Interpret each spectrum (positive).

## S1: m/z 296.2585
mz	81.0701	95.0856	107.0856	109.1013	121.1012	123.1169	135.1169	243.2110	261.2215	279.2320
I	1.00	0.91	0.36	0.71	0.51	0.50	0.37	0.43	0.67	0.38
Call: Composition C18H34NO2+; not identified further. It comes off at 10.3 min.
Peak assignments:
- 81.0701 C6H9+
- 95.0856 C7H11+
- 107.0856 C8H11+
- 109.1013 C8H13+
- 121.1012 C9H13+
- 123.1169 C9H15+
- 135.1169 C10H15+
- 243.2110 C18H27+
- 261.2215 C18H29O+
- 279.2320 C18H31O2+

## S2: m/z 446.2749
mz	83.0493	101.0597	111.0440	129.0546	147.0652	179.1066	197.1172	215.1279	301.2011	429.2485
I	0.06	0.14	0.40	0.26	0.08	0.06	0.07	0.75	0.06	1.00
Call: Composition C22H40NO8+; not identified further. It comes off at 10.3 min.
Peak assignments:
- 83.0493 C5H7O+
- 101.0597 C5H9O2+
- 111.0440 C6H7O2+
- 129.0546 C6H9O3+
- 147.0652 C6H11O4+
- 179.1066 C11H15O2+
- 197.1172 C11H17O3+
- 215.1279 C11H19O4+
- 301.2011 C16H29O5+
- 429.2485 C22H37O8+

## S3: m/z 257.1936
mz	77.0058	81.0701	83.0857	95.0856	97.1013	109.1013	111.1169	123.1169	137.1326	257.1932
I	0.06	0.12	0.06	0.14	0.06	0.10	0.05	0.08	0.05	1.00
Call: Composition C15H29OS+; not identified further. It comes off at 10.4 min.
Peak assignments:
- 77.0058 C2H5OS+
- 81.0701 C6H9+
- 83.0857 C6H11+
- 95.0856 C7H11+
- 97.1013 C7H13+
- 109.1013 C8H13+
- 111.1169 C8H15+
- 123.1169 C9H15+
- 137.1326 C10H17+
- 257.1932 C15H29OS+ precursor

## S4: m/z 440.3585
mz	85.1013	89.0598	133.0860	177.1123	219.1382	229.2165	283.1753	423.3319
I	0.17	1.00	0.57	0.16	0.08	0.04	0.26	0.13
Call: C22H50NO7+; most likely C22H46O7 as [M+NH4]+. No structure assigned. Likely class: Organooxygen compounds. It comes off at 10.4 min.
Candidates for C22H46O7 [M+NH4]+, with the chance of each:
- CCCCCCCCCCOCCOCCOCCOCCOCCOCCO: 45%
- CC(C)CCCCCCCOCCOCCOCCOCCOCCOCCO: 6%
- not listed: 49%
Peak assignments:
- 85.1013 C6H13+
- 89.0598 C4H9O2+
- 133.0860 C6H13O3+
- 177.1123 C8H17O4+
- 219.1382 C14H19O2+
- 229.2165 C14H29O2+
- 283.1753 C12H27O7+
- 423.3319 C22H47O7+

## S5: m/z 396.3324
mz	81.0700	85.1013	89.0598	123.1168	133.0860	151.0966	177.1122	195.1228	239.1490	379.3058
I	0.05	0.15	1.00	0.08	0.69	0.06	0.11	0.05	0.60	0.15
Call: C20H46NO6+; most likely C20H42O6 as [M+NH4]+. No structure assigned. Likely class: Organooxygen compounds. It comes off at 10.4 min.
Candidates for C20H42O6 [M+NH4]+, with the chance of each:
- 2-[2-[2-[2-(2-decoxyethoxy)ethoxy]ethoxy]ethoxy]ethanol, CCCCCCCCCCOCCOCCOCCOCCOCCO: 52%
- CCCCC(C)CCCCOCCOCCOCCOCCOCCO: 6%
- CCCCCCC(C)CCOCCOCCOCCOCCOCCO: 5%
- CC(C)CCCCCCCOCCOCCOCCOCCOCCO: 4%
- CCCCCC(C)CCCOCCOCCOCCOCCOCCO: 4%
- not listed: 29%
Peak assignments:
- 81.0700 C6H9+
- 85.1013 C6H13+
- 89.0598 C4H9O2+
- 123.1168 C9H15+
- 133.0860 C6H13O3+
- 151.0966 C6H15O4+
- 177.1122 C8H17O4+
- 195.1228 C8H19O5+
- 239.1490 C10H23O6+
- 379.3058 C20H43O6+

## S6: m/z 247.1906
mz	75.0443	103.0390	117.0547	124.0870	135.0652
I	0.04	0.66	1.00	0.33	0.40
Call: C13H27O4+; most likely C13H26O4 as [M+H]+. No structure assigned. It comes off at 10.4 min.
Peak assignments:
- 75.0443 C3H7O2+
- 103.0390 C4H7O3+
- 117.0547 C5H9O3+
- 135.0652 C5H11O4+

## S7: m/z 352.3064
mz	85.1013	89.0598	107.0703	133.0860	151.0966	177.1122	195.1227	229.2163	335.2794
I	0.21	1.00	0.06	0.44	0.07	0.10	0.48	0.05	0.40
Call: C18H42NO5+; most likely C18H38O5 as [M+NH4]+. No structure assigned. Likely class: Organooxygen compounds. It comes off at 10.5 min.
Candidates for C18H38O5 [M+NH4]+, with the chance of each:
- 2-[2-[2-(2-decoxyethoxy)ethoxy]ethoxy]ethanol, CCCCCCCCCCOCCOCCOCCOCCO: 37%
- 2-[2-[2-[2-(8-methylnonoxy)ethoxy]ethoxy]ethoxy]ethanol, CC(C)CCCCCCCOCCOCCOCCOCCO: 5%
- not listed: 58%
Peak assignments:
- 85.1013 C6H13+
- 107.0703 C4H11O3+
- 151.0966 C6H15O4+
- 195.1227 C8H19O5+
- 335.2794 C18H39O5+

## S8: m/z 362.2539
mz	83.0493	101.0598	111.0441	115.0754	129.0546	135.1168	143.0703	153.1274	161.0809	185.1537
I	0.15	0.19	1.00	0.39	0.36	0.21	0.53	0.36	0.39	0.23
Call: Composition C18H36NO6+; not identified further. Likely class: Fatty Acyls. It comes off at 10.5 min.
Peak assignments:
- 83.0493 C5H7O+
- 101.0598 C5H9O2+
- 111.0441 C6H7O2+
- 115.0754 C6H11O2+
- 129.0546 C6H9O3+
- 135.1168 C10H15+
- 143.0703 C7H11O3+
- 153.1274 C10H17O+
- 161.0809 C7H13O4+
- 185.1537 C11H21O2+

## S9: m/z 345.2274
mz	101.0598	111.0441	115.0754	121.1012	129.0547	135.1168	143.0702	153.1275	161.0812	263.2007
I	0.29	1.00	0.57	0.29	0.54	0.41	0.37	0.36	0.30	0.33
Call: C18H33O6+; most likely C18H32O6 as [M+H]+. No structure assigned. Likely class: Fatty Acyls. It comes off at 10.5 min.
Peak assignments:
- 101.0598 C5H9O2+
- 111.0441 C6H7O2+
- 115.0754 C6H11O2+
- 121.1012 C9H13+
- 129.0547 C6H9O3+
- 135.1168 C10H15+
- 143.0702 C7H11O3+
- 153.1275 C10H17O+
- 161.0812 C7H13O4+
- 263.2007 C17H27O2+

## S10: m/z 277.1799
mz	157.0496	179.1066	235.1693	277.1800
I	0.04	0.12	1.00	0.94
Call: Composition C17H25O3+; not identified further. It comes off at 10.5 min.
Peak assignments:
- 179.1066 C11H15O2+
- 235.1693 C15H23O2+
- 277.1800 C17H25O3+ precursor

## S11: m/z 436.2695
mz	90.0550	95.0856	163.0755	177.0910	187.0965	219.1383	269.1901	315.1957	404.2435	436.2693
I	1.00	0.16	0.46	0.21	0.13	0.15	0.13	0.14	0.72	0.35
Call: C24H38NO6+; most likely C24H37NO6 as [M+H]+. No structure assigned. It comes off at 10.5 min.
Peak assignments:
- 90.0550 C3H8NO2+
- 95.0856 C7H11+
- 163.0755 C10H11O2+
- 177.0910 C11H13O2+
- 187.0965 C9H15O4+
- 219.1383 C14H19O2+
- 269.1901 C19H25O+
- 315.1957 C20H27O3+
- 404.2435 C23H34NO5+
- 436.2693 C24H38NO6+ precursor

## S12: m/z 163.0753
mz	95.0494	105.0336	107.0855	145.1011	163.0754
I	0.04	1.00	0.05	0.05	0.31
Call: Composition C10H11O2+; not identified further. It comes off at 10.6 min.
Peak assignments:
- 95.0494 C6H7O+
- 105.0336 C7H5O+
- 107.0855 C8H11+
- 163.0754 C10H11O2+ precursor

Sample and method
Source given for the study: environmental samples
MS platform: Q Exactive
Study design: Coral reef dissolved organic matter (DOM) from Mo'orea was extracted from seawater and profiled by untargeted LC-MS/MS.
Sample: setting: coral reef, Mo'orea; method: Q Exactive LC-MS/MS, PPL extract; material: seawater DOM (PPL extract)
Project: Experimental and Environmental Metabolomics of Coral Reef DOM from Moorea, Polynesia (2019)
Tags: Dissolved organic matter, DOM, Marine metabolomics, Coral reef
